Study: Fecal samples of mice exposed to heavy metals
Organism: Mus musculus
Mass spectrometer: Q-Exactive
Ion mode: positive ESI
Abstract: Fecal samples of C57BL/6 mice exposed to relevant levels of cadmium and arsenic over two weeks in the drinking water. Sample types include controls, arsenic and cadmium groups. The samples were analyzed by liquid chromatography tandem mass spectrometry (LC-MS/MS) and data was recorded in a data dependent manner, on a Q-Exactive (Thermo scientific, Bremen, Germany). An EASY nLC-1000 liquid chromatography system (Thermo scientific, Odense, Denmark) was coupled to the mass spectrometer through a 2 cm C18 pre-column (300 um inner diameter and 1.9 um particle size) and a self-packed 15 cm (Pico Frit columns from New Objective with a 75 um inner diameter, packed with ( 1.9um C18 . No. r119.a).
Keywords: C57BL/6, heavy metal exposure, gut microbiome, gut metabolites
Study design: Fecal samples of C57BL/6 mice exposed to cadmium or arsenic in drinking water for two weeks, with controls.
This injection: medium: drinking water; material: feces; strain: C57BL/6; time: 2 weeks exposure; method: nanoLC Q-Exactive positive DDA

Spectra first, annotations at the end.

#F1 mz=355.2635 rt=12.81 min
109.065	999	C7H9O+
153.091	510	C9H13O2+
123.117	480	C9H15+
109.102	469	C8H13+
319.226	448
121.102	432	C9H13+
95.086	389	C7H11+
81.071	366	C6H9+
301.217	320	C20H29O2+ loss of C4H6
107.086	287	C8H11+
159.117	276	C12H15+
125.060	274	C7H9O2+
135.117	262	C10H15+
133.102	261	C10H13+
337.238	235
181.087	235
119.086	221	C9H11+
145.102	220	C11H13+
147.117	216	C11H15+
149.133	213	C11H17+
93.071	204	C7H9+
291.232	203	C19H31O2+ loss of C5H4
161.133	201	C12H17+
123.081	198	C8H11O+
125.097	195	C8H13O+
213.164	191	C16H21+
189.164	184	C14H21+
153.128	176	C10H17O+
#F2 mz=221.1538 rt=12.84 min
121.102	999	C9H13+
161.133	865	C12H17+ loss of C2H4O2
221.154	820	C14H21O2+ (precursor)
175.149	719	C13H19+ loss of CH2O2
107.086	618	C8H11+
119.086	602	C9H11+
95.086	555	C7H11+
81.071	544	C6H9+
133.101	522	C10H13+ loss of C4H8O2
93.071	498	C7H9+
179.107	492	C11H15O2+ loss of C3H6
109.102	485	C8H13+
161.097	482	C11H13O+ loss of C3H8O
193.159	469	C13H21O+ loss of CO
203.144	464	C14H19O+ loss of H2O
137.096	450	C9H13O+ loss of C5H8O
111.081	438	C7H11O+
105.070	431	C8H9+
165.091	403	C10H13O2+ loss of C4H8
147.117	364	C11H15+ loss of C3H6O2
135.117	339	C10H15+ loss of C4H6O2
57.071	332	C4H9+
107.050	312	C7H7O+
67.055	300	C5H7+
175.112	285	C12H15O+ loss of C2H6O
79.055	285	C6H7+
123.081	268	C8H11O+ loss of C6H10O
153.091	262	C9H13O2+ loss of C5H8
#F3 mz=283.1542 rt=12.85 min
131.086	999	C10H11+
149.096	605	C10H13O+
191.107	575	C12H15O2+ loss of C3H8O3
145.102	484	C11H13+
209.118	477	C12H17O3+ loss of C3H6O2
121.102	220	C9H13+
89.060	216	C4H9O2+
121.065	215	C8H9O+
163.112	212	C11H15O+
107.086	208	C8H11+
113.060	206	C6H9O2+
109.065	188	C7H9O+
123.081	174	C8H11O+
225.112	168	C12H17O4+ loss of C3H6O
247.170	166
95.086	161	C7H11+
93.071	157	C7H9+
137.097	156	C9H13O+
119.086	150	C9H11+
139.076	139	C8H11O2+
105.070	134	C8H9+
81.071	131	C6H9+
97.065	127	C6H9O+
109.102	127	C8H13+
135.117	122	C10H15+
179.107	120	C11H15O2+
111.081	116	C7H11O+
219.138	112	C14H19O2+ loss of CH2O2 + H2O
#F4 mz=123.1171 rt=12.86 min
81.071	999	C6H9+ loss of C3H6
123.117	412	C9H15+ (precursor)
79.055	288	C6H7+ loss of C3H8
67.055	270	C5H7+ loss of C4H8
95.086	205	C7H11+ loss of C2H4
95.050	188
55.055	46	C4H7+ loss of C5H8
105.034	39
57.071	38
#F5 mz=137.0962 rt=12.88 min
95.086	999	C7H11+ loss of C2H2O
81.071	827	C6H9+ loss of C3H4O
137.096	643	C9H13O+ (precursor)
93.070	432	C7H9+ loss of C2H4O
91.055	296	C7H7+ loss of C2H6O
67.055	287	C5H7+ loss of C4H6O
109.065	263	C7H9O+ loss of C2H4
109.102	259	C8H13+ loss of CO
95.050	125	C6H7O+ loss of C3H6
119.086	122	C9H11+ loss of H2O
79.055	95	C6H7+ loss of C3H6O
69.071	68	C5H9+ loss of C4H4O
57.071	59	C4H9+ loss of C5H4O
119.050	59
69.034	38	C4H5O+ loss of C5H8
55.055	32	C4H7+ loss of C5H6O
#F6 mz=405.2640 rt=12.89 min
351.232	999	C24H31O2+ loss of 3 H2O
369.243	567	C24H33O3+ loss of 2 H2O
323.237	472	C23H31O+ loss of CH6O4
305.227	338	C23H29+
333.222	202	C24H29O+ loss of H8O4
387.253	134	C24H35O4+ loss of H2O
243.138	105	C16H19O2+
195.117	75	C15H15+
159.117	66	C12H15+
269.154	64
341.248	55	C23H33O2+ loss of CH2O2 + H2O
309.186	48	C21H25O2+ loss of C3H12O3
197.133	46	C15H17+
211.148	42	C16H19+
209.133	41	C16H17+
199.149	40	C15H19+
223.148	39
95.086	37	C7H11+
241.122	36
147.117	35	C11H15+
315.211	34
352.236	34
259.133	32
185.133	31	C14H17+
#F7 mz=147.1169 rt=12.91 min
147.117	999	C11H15+ (precursor)
119.086	601	C9H11+ loss of C2H4
105.070	548	C8H9+ loss of C3H6
91.055	251	C7H7+ loss of C4H8
129.070	124
101.060	100
123.965	63
55.055	50	C4H7+ loss of C7H8
111.045	49
69.071	46	C5H9+ loss of C6H6
79.055	41	C6H7+ loss of C5H8
106.905	23
59.050	23
67.055	22
117.070	22
84.082	22
103.054	19
#F8 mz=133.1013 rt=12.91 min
91.055	999	C7H7+ loss of C3H6
133.101	834	C10H13+ (precursor)
105.070	677	C8H9+ loss of C2H4
73.066	139
67.055	67	C5H7+ loss of C5H6
79.055	60	C6H7+ loss of C4H6
87.045	44
131.086	43
89.002	31
#F9 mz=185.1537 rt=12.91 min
149.133	999	C11H17+ loss of 2 H2O
69.071	927	C5H9+
83.086	841	C6H11+
107.086	822	C8H11+ loss of C3H10O2
121.102	817	C9H13+ loss of C2H8O2
93.070	608	C7H9+ loss of C4H12O2
81.071	510	C6H9+
97.065	488	C6H9O+ loss of C5H12O
167.143	416	C11H19O+ loss of H2O
111.081	416	C7H11O+ loss of C4H10O
167.107	389
139.112	370	C9H15O+ loss of C2H6O
95.086	360	C7H11+ loss of C4H10O2
123.117	319	C9H15+ loss of C2H6O2
109.102	305	C8H13+ loss of C3H8O2
125.096	300	C8H13O+ loss of C3H8O
97.102	283	C7H13+ loss of C4H8O2
55.055	271	C4H7+
71.050	246	C4H7O+
79.055	238	C6H7+
85.065	231	C5H9O+
109.065	227
57.071	206	C4H9+
117.980	203
67.055	201	C5H7+
149.096	179
57.034	150	C3H5O+
71.086	143	C5H11+
#F10 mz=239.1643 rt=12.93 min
179.107	999	C11H15O2+ loss of C3H8O
123.081	789	C8H11O+
95.086	398	C7H11+
113.060	336	C6H9O2+
161.096	290	C11H13O+ loss of C3H10O2
121.102	271	C9H13+
137.096	258	C9H13O+
111.045	235	C6H7O2+
109.102	233	C8H13+
125.060	210	C7H9O2+
85.029	200	C4H5O2+
133.101	196	C10H13+
119.086	179	C9H11+
221.154	174	C14H21O2+ loss of H2O
163.112	172	C11H15O+ loss of C3H8O2
123.045	164	C7H7O2+
175.148	156	C13H19+ loss of CH2O2 + H2O
81.071	153	C6H9+
181.087	152	C10H13O3+ loss of C4H10
163.076	150
161.133	147	C12H17+ loss of C2H6O3
203.144	147	C14H19O+ loss of 2 H2O
107.086	146	C8H11+
221.118	145
203.107	136
125.096	135	C8H13O+
93.071	128	C7H9+
147.117	128	C11H15+ loss of C3H8O3
#F11 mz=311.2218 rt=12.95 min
275.201	999	C18H27O2+ loss of 2 H2O
109.102	724	C8H13+
95.086	674	C7H11+
123.081	674	C8H11O+
293.212	637	C18H29O3+ loss of H2O
139.112	611	C9H15O+
81.071	557	C6H9+
121.102	545	C9H13+
107.086	543	C8H11+
133.102	457	C10H13+
93.071	435	C7H9+
111.081	428	C7H11O+
97.065	420	C6H9O+
119.086	417	C9H11+
125.096	410	C8H13O+
67.055	387	C5H7+
147.117	372	C11H15+
137.096	365	C9H13O+
99.081	358	C6H11O+
151.112	347	C10H15O+
83.086	342	C6H11+
135.117	306	C10H15+
159.117	304	C12H15+
149.096	279	C10H13O+
257.191	262	C18H25O+ loss of 3 H2O
275.165	259
123.117	256	C9H15+
177.128	246	C12H17O+
#F12 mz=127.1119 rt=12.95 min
81.071	999	C6H9+ loss of C2H6O
109.102	703	C8H13+ loss of H2O
67.055	582	C5H7+ loss of C3H8O
109.065	421
85.066	342	C5H9O+ loss of C3H6
79.055	213	C6H7+ loss of C2H8O
57.034	186	C3H5O+ loss of C5H10
71.050	182	C4H7O+ loss of C4H8
109.029	156
69.071	153	C5H9+ loss of C3H6O
57.071	133	C4H9+ loss of C4H6O
127.112	126	C8H15O+ (precursor)
55.055	112	C4H7+ loss of C4H8O
99.081	88	C6H11O+ loss of C2H4
81.034	88
83.050	87	C5H7O+ loss of C3H8
85.029	72
59.050	69	C3H7O+ loss of C5H8
69.034	62	C4H5O+ loss of C4H10
83.086	49	C6H11+ loss of C2H4O
99.045	44

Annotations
F1 (355.2635): Composition C24H35O2+; not identified further. May be an in-source fragment.
F2 (221.1538): Composition C14H21O2+; not identified further.
F3 (283.1542): Composition C15H23O5+; not identified further.
F4 (123.1171): Composition C9H15+; not identified further.
F5 (137.0962): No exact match. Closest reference: Myrtenal, CC1(C)C2CC=C(C=O)C1C2 ([M+H]+ 151.1117), shifted by -14.0157 (-CH2). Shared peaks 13, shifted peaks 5. So [M+H]+ of C9H12O. Most simply one CH2 fewer (demethylated form or lower homolog), position undetermined. The scaffold is a hypothesis. Possibly an in-source product of F2.
F6 (405.2640): Neutral formula C24H36O5 ([M+H]+); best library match 3a-7,12-diketo-cholanic-acid, SMILES CC(CCC(=O)O)C1CCC2C3C(=O)CC4CC(O)CCC4(C)C3CC(=O)C12C.
F7 (147.1169): Composition C11H15+; not identified further. Estimated probability 1.00.
F8 (133.1013): Composition C10H13+; not identified further.
F9 (185.1537): Composition C11H21O2+; not identified further. Estimated probability 0.92.
F10 (239.1643): C14H23O3+; most likely C14H22O3 as [M+H]+. No structure assigned.
F11 (311.2218): Composition C18H31O4+; not identified further. Estimated probability 1.00.
F12 (127.1119): C8H15O+; most likely C8H14O as [M+H]+. No structure assigned.
